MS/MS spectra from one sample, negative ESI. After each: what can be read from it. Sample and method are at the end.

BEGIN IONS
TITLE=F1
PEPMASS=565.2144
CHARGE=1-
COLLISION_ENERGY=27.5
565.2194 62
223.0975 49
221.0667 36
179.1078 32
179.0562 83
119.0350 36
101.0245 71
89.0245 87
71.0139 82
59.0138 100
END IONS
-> C23H36O13, [M+HCOO]-: CC(=O)OCC1(O)C(O)CC2C(COC3OC(CO)C(O)C(O)C3O)=COC(OC(=O)CC(C)C)C21 or an isomer (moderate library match). Compound class: Lipids and lipid-like molecules > Prenol lipids.
Assigned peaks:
  m/z 565.2194 precursor
  m/z 179.0562 C6H11O6-
  m/z 119.0350 C4H7O4-
  m/z 101.0245 C4H5O3-
  m/z 89.0245 C3H5O3-
  m/z 71.0139 C3H3O2-
  m/z 59.0138 C2H3O2-

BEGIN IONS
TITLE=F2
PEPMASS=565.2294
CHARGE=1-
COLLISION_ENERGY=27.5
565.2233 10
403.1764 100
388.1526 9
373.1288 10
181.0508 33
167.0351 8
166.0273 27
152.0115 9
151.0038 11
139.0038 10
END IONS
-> Likely formula C28H38O12 ([M-H]-, ion C28H37O12-).
Assigned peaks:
  m/z 565.2233 precursor
  m/z 403.1764 C22H27O7-
  m/z 373.1288 C20H21O7-
  m/z 181.0508 C9H9O4-
  m/z 167.0351 C8H7O4-
  m/z 166.0273 C8H6O4-•

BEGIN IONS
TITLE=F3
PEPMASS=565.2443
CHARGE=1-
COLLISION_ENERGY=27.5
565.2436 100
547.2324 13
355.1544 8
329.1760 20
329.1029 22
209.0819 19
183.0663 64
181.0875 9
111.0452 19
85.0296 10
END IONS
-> Ion formula probably C32H37O9-.
Assigned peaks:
  m/z 565.2436 precursor
  m/z 547.2324 C32H35O8-
  m/z 355.1544 C21H23O5-
  m/z 329.1760 C20H25O4-
  m/z 329.1029 C18H17O6-
  m/z 209.0819 C11H13O4-
  m/z 183.0663 C9H11O4-
  m/z 181.0875 C10H13O3-
  m/z 111.0452 C6H7O2-
  m/z 85.0296 C4H5O2-

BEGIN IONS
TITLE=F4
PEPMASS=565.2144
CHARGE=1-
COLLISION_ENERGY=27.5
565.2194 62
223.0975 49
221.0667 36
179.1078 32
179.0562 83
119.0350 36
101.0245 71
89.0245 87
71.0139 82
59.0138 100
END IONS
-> [M+HCOO]- of C23H36O13; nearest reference OC1CC2C(COC3OC(CO)C(O)C(O)C3O)=COC(OC(=O)CC(C)C)C2C1(O)COC(C)=O, or a close isomer. Class: Prenol lipids.
Assigned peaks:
  m/z 565.2194 precursor
  m/z 179.0562 C6H11O6-
  m/z 119.0350 C4H7O4-
  m/z 101.0245 C4H5O3-
  m/z 89.0245 C3H5O3-
  m/z 71.0139 C3H3O2-
  m/z 59.0138 C2H3O2-

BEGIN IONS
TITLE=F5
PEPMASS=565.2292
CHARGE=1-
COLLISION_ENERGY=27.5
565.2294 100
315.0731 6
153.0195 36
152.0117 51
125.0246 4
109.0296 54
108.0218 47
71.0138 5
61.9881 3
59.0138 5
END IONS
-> Likely formula C28H38O12 ([M-H]-, ion C28H37O12-).
Assigned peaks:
  m/z 565.2294 precursor
  m/z 315.0731 C13H15O9-
  m/z 153.0195 C7H5O4-
  m/z 152.0117 C7H4O4-•
  m/z 125.0246 C6H5O3-
  m/z 109.0296 C6H5O2-
  m/z 108.0218 C6H4O2-•
  m/z 71.0138 C3H3O2-
  m/z 59.0138 C2H3O2-

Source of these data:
Source given for the study: Callistemon rigidus
Acquired on: Q Exactive
Data set: Reference metabolome of Callistemon rigidus, several tissues, redundant spectra removed
